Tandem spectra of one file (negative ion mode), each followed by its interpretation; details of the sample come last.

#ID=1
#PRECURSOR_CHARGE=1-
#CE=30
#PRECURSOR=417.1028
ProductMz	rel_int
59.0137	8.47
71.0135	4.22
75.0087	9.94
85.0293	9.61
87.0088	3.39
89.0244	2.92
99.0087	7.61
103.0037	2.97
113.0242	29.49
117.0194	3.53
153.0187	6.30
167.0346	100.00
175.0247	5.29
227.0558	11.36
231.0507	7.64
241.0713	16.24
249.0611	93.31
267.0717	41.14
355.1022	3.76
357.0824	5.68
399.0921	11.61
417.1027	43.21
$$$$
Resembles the [M-H]- spectrum of 6-(3-benzoyloxy-2-hydroxypropoxy)-3,4,5-trihydroxyoxane-2-carboxylic acid (O=C(OCC(O)COC1OC(C(=O)O)C(O)C(O)C1O)c1ccccc1, m/z 371.0984); the precursor differs by +CH2O2. Formula C17H22O12, [M-H]-. The scaffold is a hypothesis. tR 3.3 min.
Peaks: 59.0137 = C2H3O2-; 71.0135 = C3H3O2-; 75.0087 = C2H3O3-; 85.0293 = C4H5O2-; 87.0088 = C3H3O3-; 89.0244 = C3H5O3-; 99.0087 = C4H3O3-; 103.0037 = C3H3O4-; 113.0242 = C5H5O3-; 117.0194 = C4H5O4-; 167.0346 = C8H7O4-; 175.0247 = C6H7O6-; 231.0507 = C9H11O7- loss of C8H10O5; 249.0611 = C9H13O8- loss of C8H8O4; 417.1027 = C17H21O12- (precursor)

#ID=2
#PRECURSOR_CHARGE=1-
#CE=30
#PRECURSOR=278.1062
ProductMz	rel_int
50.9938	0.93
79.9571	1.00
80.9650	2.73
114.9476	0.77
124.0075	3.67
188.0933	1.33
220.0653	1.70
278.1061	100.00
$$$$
C11H20NO5S-; most likely C11H21NO5S as [M-H]-. No structure assigned. Class: Fatty Acyls. tR 3.3 min.
Peaks: 80.9650 = HO3S- loss of C11H19NO2; 124.0075 = C2H6NO3S- loss of C9H14O2; 188.0933 = C8H14NO4- loss of C3H6OS; 220.0653 = C8H14NO4S- loss of C3H6O; 278.1061 = C11H20NO5S- (precursor)

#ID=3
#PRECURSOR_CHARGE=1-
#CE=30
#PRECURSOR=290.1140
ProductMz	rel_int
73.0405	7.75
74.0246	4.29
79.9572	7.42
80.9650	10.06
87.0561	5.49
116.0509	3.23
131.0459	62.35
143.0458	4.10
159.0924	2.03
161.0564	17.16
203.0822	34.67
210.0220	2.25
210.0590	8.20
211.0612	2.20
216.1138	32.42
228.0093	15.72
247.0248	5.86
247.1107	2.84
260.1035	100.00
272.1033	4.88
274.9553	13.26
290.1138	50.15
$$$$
Ion formula C14H16N3O4-; adduct and structure open. Class: Carboxylic acids and derivatives. tR 3.3 min.
Peaks: 73.0405 = C2H5N2O-; 74.0246 = C2H4NO2-; 87.0561 = C3H7N2O-; 131.0459 = C4H7N2O3- loss of C10H9NO; 143.0458 = C5H7N2O3- loss of C9H9NO; 161.0564 = C5H9N2O4- loss of C9H7N; 203.0822 = C11H11N2O2- loss of C3H5NO2; 216.1138 = C12H14N3O- loss of C2H2O3; 260.1035 = C13H14N3O3- loss of CH2O; 272.1033 = C14H14N3O3- loss of H2O; 290.1138 = C14H16N3O4- (precursor)

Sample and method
Source: Mus musculus
MS platform: Thermo Orbitrap Exploris 120
Preparation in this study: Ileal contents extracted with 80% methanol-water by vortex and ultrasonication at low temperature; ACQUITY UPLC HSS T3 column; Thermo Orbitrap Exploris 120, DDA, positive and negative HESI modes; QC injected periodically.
Material: ileal contents
Treatment: sodium fluoride (gavage)
Dose: 24 mg/kg
Time: 8 weeks
Strain: C57BL/6J
Extract: 80% methanol-water
Dataset: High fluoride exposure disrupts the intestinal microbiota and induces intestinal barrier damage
